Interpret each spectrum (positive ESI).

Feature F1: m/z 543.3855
507.3658,48 [C30H51O6+ loss of 2 H2O];489.3545,89 [C30H49O5+ loss of 3 H2O];471.3439,97 [C30H47O4+ loss of H8O4];221.1522,67 [C14H21O2+];211.1677,72 [C13H23O2+];193.1574,100 [C13H21O+];175.1468,40 [C13H19+];165.1263,62 [C11H17O+];163.1106,40 [C11H15O+];155.1056,62 [C9H15O2+];149.0951,61 [C10H13O+];127.1109,94 [C8H15O+];125.0953,48 [C8H13O+];107.0848,55 [C8H11+]
ID: Likely formula C30H54O8 ([M+H]+, ion C30H55O8+). Likely class: Prenol lipids. Retention 472 s.

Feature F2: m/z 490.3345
437.2877,13 [C25H41O6+ loss of 2 H2O + NH3];411.2714,40 [C23H39O6+ loss of C2H9NO2];383.2404,29;315.1782,21 [C16H27O6+ loss of C9H21NO2];261.1832,21 [C17H25O2+];217.1574,20 [C15H21O+];165.0899,14 [C10H13O2+];147.0794,34 [C10H11O+];133.0850,71 [C6H13O3+];133.0640,17 [C9H9O+];121.0640,25 [C8H9O+];97.1005,18 [C7H13+];89.0592,100 [C4H9O2+];87.0436,16 [C4H7O2+]
ID: Likely formula C25H44O8 ([M+NH4]+, ion C25H48NO8+). Retention 473 s.

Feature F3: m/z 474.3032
439.2657,38 [C24H39O7+ loss of H2O + NH3];341.1572,13;333.2398,20 [C21H33O3+ loss of C3H11NO5];289.2141,9;245.1520,12 [C16H21O2+];209.1156,9 [C12H17O3+];177.1110,15 [C8H17O4+];161.0951,13 [C11H13O+];147.0794,15 [C10H11O+];147.0431,14 [C9H7O2+];133.0850,100 [C6H13O3+];121.0640,17 [C8H9O+];89.0592,97 [C4H9O2+];83.0851,18 [C6H11+]
ID: Likely formula C24H40O8 ([M+NH4]+, ion C24H44NO8+). Retention 473 s.

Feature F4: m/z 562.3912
527.2814,5;333.2403,10;289.2146,4 [C19H29O2+];271.2037,5 [C19H27O+];245.1882,7 [C17H25O+];231.1366,5 [C15H19O2+];177.1109,24 [C8H17O4+];161.0950,4 [C11H13O+];147.0794,4 [C10H11O+];133.0850,90 [C6H13O3+];131.0694,6 [C6H11O3+];103.0383,8 [C4H7O3+];89.0591,100 [C4H9O2+];87.0435,11 [C4H7O2+]
ID: Likely formula C29H52O9 ([M+NH4]+, ion C29H56NO9+). Retention 474 s.

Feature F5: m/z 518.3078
518.3071,100 [precursor];500.2969,66 [C29H42NO6+ loss of H2O];440.2762,25 [C27H38NO4+ loss of C2H6O3];422.2658,10 [C27H36NO3+ loss of C2H8O4];327.1930,8 [C21H27O3+ loss of C8H17NO4];254.1366,9 [C13H20NO4+];194.1160,11 [C11H16NO2+];177.1107,13;140.0695,36 [C7H10NO2+];133.0849,56;97.0640,49 [C6H9O+];89.0590,60;82.0646,29 [C5H8N+];80.0490,45 [C5H6N+]
ID: The ion is C29H44NO7+. Retention 475 s.

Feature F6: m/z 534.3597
455.2975,24 [C25H43O7+ loss of C2H9NO2];427.2663,20;305.2094,15;261.1833,21 [C17H25O2+];217.1573,17 [C15H21O+];177.1111,19 [C8H17O4+];177.0899,11 [C11H13O2+];163.0743,15 [C10H11O2+];147.0794,26 [C10H11O+];133.0850,68 [C6H13O3+];133.0640,15 [C9H9O+];121.0640,12 [C8H9O+];89.0592,100 [C4H9O2+];87.0436,18 [C4H7O2+]
ID: Likely formula C27H48O9 ([M+NH4]+, ion C27H52NO9+). Retention 475 s.

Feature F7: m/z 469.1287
469.1287,45 [precursor];409.1077,10 [C17H22NaO10+ loss of C2H4O2];311.0718,100 [C12H16NaO8+ loss of C7H10O4];251.0511,11 [C10H12NaO6+];199.0563,11 [C7H12NaO5+];181.0459,17 [C7H10NaO4+];160.0674,3;159.0642,39 [C7H11O4+];153.0148,78 [C5H6NaO4+];121.1004,3;117.0539,4;109.1005,3;95.0849,3
ID: Likely formula C19H26O12 ([M+Na]+, ion C19H26NaO12+). Likely class: Carboxylic acids and derivatives. Retention 476 s.

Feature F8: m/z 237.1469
237.1468,100 [precursor];195.1365,69 [C12H19O2+ loss of C2H2O];179.1054,67 [C11H15O2+ loss of C3H6O];177.1261,33 [C12H17O+ loss of C2H4O2];161.0950,21 [C11H13O+ loss of C3H8O2];159.1158,20 [C12H15+ loss of C2H6O3];149.1315,33 [C11H17+ loss of C3H4O3];137.0951,17 [C9H13O+ loss of C5H8O2];121.1003,17 [C9H13+ loss of C5H8O3];111.0432,26 [C6H7O2+ loss of C8H14O];109.1004,20 [C8H13+ loss of C6H8O3];107.0847,24 [C8H11+ loss of C6H10O3];83.0851,30 [C6H11+ loss of C8H10O3];83.0487,25 [C5H7O+ loss of C9H14O2]
ID: Likely formula C14H20O3 ([M+H]+, ion C14H21O3+). Retention 479 s.

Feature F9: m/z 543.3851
507.3650,48 [C30H51O6+ loss of 2 H2O];489.3547,90 [C30H49O5+ loss of 3 H2O];471.3441,100 [C30H47O4+ loss of H8O4];221.1521,65 [C14H21O2+];211.1678,79 [C13H23O2+];193.1574,97 [C13H21O+];175.1469,43 [C13H19+];165.1263,55 [C11H17O+];155.1056,60 [C9H15O2+];149.0952,57 [C10H13O+];127.1109,85 [C8H15O+];125.0953,49 [C8H13O+];109.1005,47 [C8H13+];107.0848,55 [C8H11+]
ID: Likely formula C30H54O8 ([M+H]+, ion C30H55O8+). Likely class: Prenol lipids. Retention 479 s.

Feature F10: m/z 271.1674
271.1673,100 [precursor];229.1572,4 [C16H21O+ loss of C2H2O];215.1053,58 [C14H15O2+ loss of C4H8];211.1468,2;187.1104,16 [C13H15O+ loss of C5H8O];173.0949,14 [C12H13O+ loss of C6H10O];161.0586,22 [C10H9O2+ loss of C8H14];159.1159,3 [C12H15+ loss of C6H8O2];145.1001,5 [C11H13+ loss of C7H10O2];109.1005,2;109.0277,2 [C6H5O2+ loss of C12H18];105.0692,2;95.0848,2;81.0695,2
ID: The ion is C18H23O2+. Retention 481 s.

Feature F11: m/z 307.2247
223.1312,5 [C13H19O3+ loss of C6H12];209.1158,100 [C12H17O3+ loss of C7H14];191.1053,8 [C12H15O2+ loss of C7H16O];163.1107,3;147.0794,55 [C10H11O+ loss of C9H20O2];135.0795,6 [C9H11O+ loss of C10H20O2];121.0639,74 [C8H9O+ loss of C11H22O2];119.0848,11 [C9H11+ loss of C10H20O3];107.0484,5 [C7H7O+];91.0536,7 [C7H7+];89.0591,16
ID: The ion is C19H31O3+. Retention 482 s.

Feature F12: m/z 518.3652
483.2913,25;253.1414,6 [C14H21O4+];209.1158,9 [C12H17O3+];177.1109,29;169.1212,12 [C10H17O2+];165.0899,13 [C10H13O2+];147.0794,10 [C10H11O+];143.1057,7 [C8H15O2+];133.0850,82;121.0639,18 [C8H9O+];97.1005,10 [C7H13+];89.0591,100;87.0435,6 [C4H7O2+];83.0851,10 [C6H11+]
ID: Likely formula C27H48O8 ([M+NH4]+, ion C27H52NO8+). Retention 483 s.

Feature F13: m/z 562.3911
333.2398,4;245.1885,4;221.1367,5 [C10H21O5+];209.1158,4 [C12H17O3+];177.1109,31 [C8H17O4+];161.0950,3;147.0794,6 [C10H11O+];133.0850,82 [C6H13O3+];125.1316,4;121.0639,6 [C8H9O+];89.0591,100 [C4H9O2+];87.0436,7 [C4H7O2+];83.0851,5 [C6H11+]
ID: Likely formula C29H52O9 ([M+NH4]+, ion C29H56NO9+). Retention 486 s.

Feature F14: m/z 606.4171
333.2401,4;245.1884,4 [C17H25O+];221.1368,5 [C10H21O5+];177.1110,27 [C8H17O4+];161.0950,3;147.0795,5 [C10H11O+];133.0850,88 [C6H13O3+];131.0694,4 [C6H11O3+];125.1317,3;121.0639,3;89.0592,100 [C4H9O2+];87.0435,8 [C4H7O2+]
ID: Likely formula C31H56O10 ([M+NH4]+, ion C31H60NO10+). Retention 486 s.

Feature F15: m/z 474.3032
439.2656,71 [C24H39O7+ loss of H2O + NH3];333.2401,16 [C21H33O3+ loss of C3H11NO5];289.2143,18;209.1158,43 [C12H17O3+];177.1111,16 [C8H17O4+];169.1212,54 [C10H17O2+];165.0900,26 [C10H13O2+];147.0795,25 [C10H11O+];143.1057,17 [C8H15O2+];133.0851,100 [C6H13O3+];121.0640,51 [C8H9O+];97.1006,27 [C7H13+];89.0592,100 [C4H9O2+];83.0851,41 [C6H11+]
ID: Likely formula C24H40O8 ([M+NH4]+, ion C24H44NO8+). Retention 487 s.

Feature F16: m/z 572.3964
233.1733,3;189.1110,5 [C9H17O4+];175.1318,11 [C9H19O3+];131.0694,100 [C6H11O3+];117.0902,24 [C6H13O2+];115.0746,4 [C6H11O2+];103.0747,10 [C5H11O2+]
ID: Likely formula C27H54O11 ([M+NH4]+, ion C27H58NO11+). Likely class: Organooxygen compounds. Retention 487 s.
Chance of each structure for C27H54O11 [M+NH4]+: CC(O)COC(C)COC(C)COC(C)COC(C)COC(C)COC(C)COC(C)COC(C)C(=O)O (in silico): 0.21; CC(O)COC(C)COC(C)COC(C)C(=O)OC(C)COC(C)COC(C)COC(C)COC(C)CO: 0.06; CC(O)COC(C)COC(C)COC(C)COC(C)COC(C)COC(C)COC(C)COCCC(=O)O: 0.04; not listed: 0.69

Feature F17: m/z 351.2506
289.2142,22 [C19H29O2+ loss of C2H6O2];253.1418,67 [C14H21O4+ loss of C7H14];245.1884,11 [C17H25O+ loss of C4H10O3];235.1312,15 [C14H19O3+ loss of C7H16O];191.1053,29 [C12H15O2+ loss of C9H20O2];165.0899,12 [C10H13O2+ loss of C11H22O2];163.1106,19 [C11H15O+ loss of C10H20O3];149.0951,14 [C10H13O+];147.0795,100 [C10H11O+];133.0850,67;121.0639,31 [C8H9O+];119.0847,15 [C9H11+];89.0592,76;87.0435,18 [C4H7O2+]
ID: The ion is C21H35O4+. Retention 487 s.

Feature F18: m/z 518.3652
483.2917,24;333.2404,8;224.1631,6 [C13H22NO2+];209.1158,11 [C12H17O3+];177.1110,26;169.1212,20 [C10H17O2+];165.0899,12 [C10H13O2+];147.0794,13 [C10H11O+];133.0850,83;121.0640,17 [C8H9O+];97.1006,8 [C7H13+];89.0592,100;87.0436,9 [C4H7O2+];83.0851,18 [C6H11+]
ID: Likely formula C27H48O8 ([M+NH4]+, ion C27H52NO8+). Retention 489 s.

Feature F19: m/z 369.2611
289.2144,23 [C19H29O2+ loss of C2H8O3];253.1419,84 [C14H21O4+ loss of C7H16O];191.1054,31 [C12H15O2+ loss of C9H22O3];165.0901,25 [C10H13O2+];163.1107,22 [C11H15O+];161.0952,22 [C11H13O+];149.0952,26 [C10H13O+];147.0795,100 [C10H11O+];133.0851,88;121.0640,56 [C8H9O+];119.0847,27 [C9H11+];107.0849,20 [C8H11+];89.0592,93;83.0851,30 [C6H11+]
ID: Likely formula C21H36O5 ([M+H]+, ion C21H37O5+). Retention 489 s.

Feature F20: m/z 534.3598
516.3292,21;499.3241,19 [C27H47O8+ loss of H2O + NH3];375.1992,12 [C18H31O8+ loss of C9H21NO];305.2092,26;191.1054,14 [C12H15O2+];177.1117,17 [C8H17O4+];177.0905,23 [C11H13O2+];163.0744,33 [C10H11O2+];149.0589,12 [C9H9O2+];137.0590,17 [C8H9O2+];133.0851,68 [C6H13O3+];131.0695,11 [C6H11O3+];89.0592,100 [C4H9O2+];87.0436,29 [C4H7O2+]
ID: Likely formula C27H48O9 ([M+NH4]+, ion C27H52NO9+). Retention 490 s.

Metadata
Source given for the study: environmental samples
Instrument: Q Exactive
This injection: material: sea spray aerosol; setting: BEAST 2018 mesocosm experiment; bloom: 3
Title: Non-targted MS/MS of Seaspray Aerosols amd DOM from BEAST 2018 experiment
